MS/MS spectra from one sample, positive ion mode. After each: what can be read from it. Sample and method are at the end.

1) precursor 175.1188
- Top [> 50 %]: 60.0561,70.0654 [C4H8N+],116.0706 [C5H10NO2+ (loss of CH5N3)],175.1187 [C6H15N4O2+ precursor]
- High [15–50 %]: 130.0974 [C5H12N3O+ (loss of CH3NO)],158.0924 [C6H12N3O2+ (loss of NH3)]
- Mid [4–15 %]: 56.9653,60.0812,72.0810 [C4H10N+],87.0441,98.0600 [C5H8NO+ (loss of CH7N3O)],112.0758,112.0871 [C5H10N3+ (loss of CH5NO2)],146.9964
- Low [≤ 4 %]: 58.0656,71.0606,71.0687,84.0808,84.9598,86.0601,104.0705,115.0867 [C5H11N2O+ (loss of CH4N2O)],128.0705,128.9859,130.0868,140.0708,156.9808,157.1082 [C6H13N4O+ (loss of H2O)]
Tentative: Arginine (C6H14N4O2, [M+H]+), N=C(N)NCCCC(N)C(=O)O, or a close isomer. (Organic acids and derivatives > Carboxylic acids and derivatives). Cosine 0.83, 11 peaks. RT = 0.3 min

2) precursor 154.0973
- Top [> 50 %]: 95.0603 [C5H7N2+ from *CCc1c[nH]cn1]
- High [15–50 %]: 112.0868 [C5H10N3+ (loss of C2H2O)],131.0188,136.0868 [C7H10N3+ (loss of H2O)],154.0974 [C7H12N3O+ precursor]
- Mid [4–15 %]: 113.0082,149.0294
- Low [≤ 4 %]: 67.0157,83.0604 [C4H7N2+ from *Cc1c[nH]cn1],96.0634,100.0242,102.0220,118.0348,126.0549,130.0166,132.0198,133.0595,136.0241,137.0708 [C7H9N2O+ (loss of NH3)],150.0305
N-Acetylhistamine, C7H11N3O, [M+H]+, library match (level 2). SMILES CC(=O)NCCc1c[nH]cn1. Class: Carboxylic acids and derivatives. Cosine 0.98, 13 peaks. RT = 0.3 min

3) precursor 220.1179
- Top [> 50 %]: 90.0549 [C3H8NO2+]
- High [15–50 %]: 60.0448,72.0810,74.0602,86.0965 [C5H12N+],173.1283,184.0968 [C9H14NO3+ (loss of 2 H2O)],202.1080 [C9H16NO4+ (loss of H2O)],220.1167 [C9H18NO5+ precursor]
- Mid [4–15 %]: 69.0701 [C5H9+],72.0446 [C3H6NO+],84.0808,85.0648 [C5H9O+],95.0490 [C6H7O+],98.0236 [C4H4NO2+],103.0752 [C5H11O2+],116.0341 [C4H6NO3+],118.0861,124.0757 [C7H10NO+ (loss of C2H8O4)],132.1018,142.0863 [C7H12NO2+ (loss of C2H6O3)],149.0594,158.0600,159.0947,160.0791,174.0770,174.1126 [C8H16NO3+ (loss of CH2O2)],175.0868
C9H17NO5, [M+H]+: pantothenic acid or an isomer (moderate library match). CC(C)(CO)C(O)C(=O)NCCC(=O)O. (Organooxygen compounds). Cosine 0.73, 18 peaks. RT = 0.5 min

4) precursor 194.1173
- Top [> 50 %]: 135.0440 [C8H7O2+ (loss of C3H9N)],194.1176 [C11H16NO2+ precursor]
- High [15–50 %]: 58.0656 [C3H8N+]
- Mid [4–15 %]: 84.0808 [C5H10N+],125.0596 [C7H9O2+ (loss of C4H7N)],149.0600 [C9H9O2+ (loss of C2H7N)],153.0544,165.0543,166.0726
- Low [≤ 4 %]: 70.0653,80.0496,86.0966 [C5H12N+],107.0490 [C7H7O+ (loss of C4H9NO)],109.0287,111.0441,123.0441,125.0710,136.0471,148.0403,148.0752 [C9H10NO+ (loss of C2H6O)],148.1116,149.0703,152.0565,167.0336,167.0566,176.0347,176.0563,177.1022
C11H16NO2+; most likely C11H15NO2 as [M+H]+. No structure assigned. RT = 0.6 min

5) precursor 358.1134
- Top [> 50 %]: 70.0654 [C4H8N+],129.1023,179.0338 [C9H7O4+]
- High [15–50 %]: 72.0810 [C4H10N+],84.0808 [C5H10N+],86.0966 [C5H12N+],122.0598 [C7H8NO+],136.0390 [C7H6NO2+],150.0545 [C8H8NO2+],151.0387 [C8H7O3+],178.0496 [C9H8NO3+],182.0451 [C8H8NO4+],196.0596 [C9H10NO4+]
- Mid [4–15 %]: 58.0654 [C3H8N+],60.0447 [C2H6NO+],84.0444 [C4H6NO+],96.0443 [C5H6NO+],110.0600 [C6H8NO+],116.0705 [C5H10NO2+],130.0859 [C6H12NO2+],132.1021 [C6H14NO2+],134.0598 [C8H8NO+],138.0548 [C7H8NO2+],184.0601 [C8H10NO4+],215.1390,238.0714 [C11H12NO5+],245.1134,311.1581
The ion is C15H20NO9+. RT = 0.7 min

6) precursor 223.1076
- Top [> 50 %]: 120.0808 [C8H10N+]
- High [15–50 %]: 166.0864 [C9H12NO2+ (loss of C2H3NO)],204.0871,206.1174
- Mid [4–15 %]: 70.0654 [C4H8N+],84.0809 [C5H10N+],160.1119,176.0703 [C10H10NO2+ (loss of CH5NO)],177.1022 [C10H13N2O+ (loss of CH2O2)],178.1224,203.9964
- Low [≤ 4 %]: 58.0654 [C3H8N+],91.0539 [C7H7+],119.0483 [C8H7O+],121.0643 [C8H9O+],130.0649,131.0482 [C9H7O+ (loss of C2H8N2O2)],135.0799,138.0550,145.0732,163.0384 [C9H7O3+ (loss of C2H8N2)],165.0543 [C9H9O3+ (loss of C2H6N2)],199.0871,223.1090 [C11H15N2O3+ precursor]
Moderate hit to Glycyl-L-phenylalanine, NCC(=O)NC(Cc1ccccc1)C(=O)O; C11H14N2O3 as [M+H]+. The formula is firmer than the structure. Compound class: Organic acids and derivatives > Carboxylic acids and derivatives. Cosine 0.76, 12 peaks. RT = 0.8 min

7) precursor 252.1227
- Top [> 50 %]: 86.0964 [C5H12N+],252.1223 [C13H18NO4+ precursor]
- High [15–50 %]: 70.0654 [C4H8N+],84.0808 [C5H10N+],121.0648 [C8H9O+],149.0598 [C9H9O2+],175.0755 [C11H11O2+ (loss of C2H7NO2)],234.1487,235.0973 [C13H15O4+ (loss of NH3)]
- Mid [4–15 %]: 71.0686,90.9039,107.0492 [C7H7O+],110.0710,120.0804 [C8H10N+],130.0862 [C6H12NO2+],136.0612 [C4H10NO4+],166.0863 [C9H12NO2+ (loss of C4H6O2)],205.1336,206.0930,216.0657,217.0858 [C13H13O3+ (loss of H2O + NH3)]
- Low [≤ 4 %]: 61.0544,104.1317
The ion is C13H18NO4+. RT = 1.1 min

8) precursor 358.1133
- Top [> 50 %]: 70.0654 [C4H8N+],86.0965 [C5H12N+],151.0391 [C8H7O3+],179.0337 [C9H7O4+]
- High [15–50 %]: 72.0810 [C4H10N+],84.0809 [C5H10N+],150.0550 [C8H8NO2+],178.0502 [C9H8NO3+],182.0451 [C8H8NO4+]
- Mid [4–15 %]: 60.0447 [C2H6NO+],84.0446 [C4H6NO+],110.0713,116.0702 [C5H10NO2+],129.1024,130.0860 [C6H12NO2+],132.0441 [C8H6NO+],132.1017 [C6H14NO2+],134.0603 [C8H8NO+],136.0392 [C7H6NO2+],152.0709 [C8H10NO2+],181.0973,196.0603 [C9H10NO4+],237.8278,238.0702 [C11H12NO5+]
The ion is C15H20NO9+. Likely class: Carboxylic acids and derivatives. RT = 1.2 min

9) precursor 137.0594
- Top [> 50 %]: 91.0542 [C7H7+ (loss of CH2O2)],137.0596 [C8H9O2+ precursor]
- High [15–50 %]: 108.0445,119.0490 [C8H7O+ (loss of H2O)]
- Mid [4–15 %]: 67.0545 [C5H7+ (loss of C3H2O2)],79.0543 [C6H7+ (loss of C2H2O2)],80.0495,81.0699 [C6H9+ (loss of C2O2)],92.0573,95.0855,96.0443,109.0648 [C7H9O+ (loss of CO)],114.9708,118.0653,122.0360 [C7H6O2+•]
- Low [≤ 4 %]: 69.0336,69.0704,81.0334,93.0698,94.0412,95.0492,109.1012
C8H9O2+; most likely C8H8O2 as [M+H]+. No structure assigned. RT = 1.6 min.
Structure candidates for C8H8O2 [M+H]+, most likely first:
0.05 4-ethylcyclohexa-3,5-diene-1,2-dione, CCC1=CC(=O)C(=O)C=C1
0.05 3-ethylcyclohexa-3,5-diene-1,2-dione, CCC1=CC=CC(=O)C1=O
0.04 2,6-Dimethylbenzoquinone, CC1=CC(=O)C=C(C)C1=O
0.86 none of these

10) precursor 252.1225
- Top [> 50 %]: 86.0964 [C5H12N+],175.0753 [C11H11O2+ (loss of C2H7NO2)],235.0963 [C13H15O4+ (loss of NH3)],252.1235 [C13H18NO4+ precursor]
- High [15–50 %]: 84.0809 [C5H10N+],147.1131,217.0855 [C13H13O3+ (loss of H2O + NH3)]
- Mid [4–15 %]: 70.0655 [C4H8N+],72.0808 [C4H10N+],84.0448 [C4H6NO+],110.0712,129.1020,130.0861 [C6H12NO2+],140.0322,151.1228,156.0768,215.1386,233.0897,234.1243
- Low [≤ 4 %]: 57.9696,79.9199
The ion is C13H18NO4+. RT = 1.8 min

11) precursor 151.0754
- Top [> 50 %]: 105.0698 [C8H9+ (loss of CH2O2)],123.0802 [C8H11O+ (loss of CO)],151.0754 [C9H11O2+ precursor]
- High [15–50 %]: 55.0182 [C3H3O+ (loss of C6H8O)],65.0390 [C5H5+ (loss of C4H6O2)],67.0545 [C5H7+ (loss of C4H4O2)],79.0545 [C6H7+ (loss of C3H4O2)],91.0540 [C7H7+ (loss of C2H4O2)],95.0491 [C6H7O+ (loss of C3H4O)],95.0855 [C7H11+ (loss of C2O2)],110.0602,119.0492 [C8H7O+ (loss of CH4O)],124.0758,133.0643 [C9H9O+ (loss of H2O)],134.0601,141.0547
- Mid [4–15 %]: 58.0656,69.0336 [C4H5O+ (loss of C5H6O)],81.0700 [C6H9+ (loss of C3H2O2)],93.0703 [C7H9+ (loss of C2H2O2)],96.0440,107.0492 [C7H7O+ (loss of C2H4O)],107.0855 [C8H11+ (loss of CO2)],108.0205,109.0651 [C7H9O+ (loss of C2H2O)],122.0600,123.0441 [C7H7O2+ (loss of C2H4)],128.0186
The ion is C9H11O2+. RT = 2.1 min

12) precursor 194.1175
- Top [> 50 %]: 135.0439 [C8H7O2+ (loss of C3H9N)],194.1173 [C11H16NO2+ precursor]
- High [15–50 %]: 58.0656 [C3H8N+],133.1011 [C10H13+ (loss of CH3NO2)]
- Mid [4–15 %]: 76.0396 [C2H6NO2+],91.0541 [C7H7+],105.0699 [C8H9+ (loss of C3H7NO2)],107.0490 [C7H7O+ (loss of C4H9NO)],134.1046
- Low [≤ 4 %]: 67.0546,93.0700,95.0490,107.0851,119.0851,125.0596,131.0855 [C10H11+ (loss of CH5NO2)],135.0800,135.1167,136.0474,145.0282,147.0632,147.0913,147.1167,148.0758,149.0961 [C10H13O+ (loss of CH3NO)],153.0547,175.1116,177.0544
The ion is C11H16NO2+. RT = 2.2 min.
Structure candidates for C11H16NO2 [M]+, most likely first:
0.37 (4-carboxyphenyl)methyl-trimethylazanium, C[N+](C)(C)Cc1ccc(C(=O)O)cc1
0.63 none of these

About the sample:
Sample origin: Homo sapiens
MS platform: Q Exactive
Preparation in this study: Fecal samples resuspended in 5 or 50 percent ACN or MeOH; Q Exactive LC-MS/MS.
Material: feces
Extract: 50% acetonitrile
Study: Fecal characterization test dataset
Keywords: feces
Accession: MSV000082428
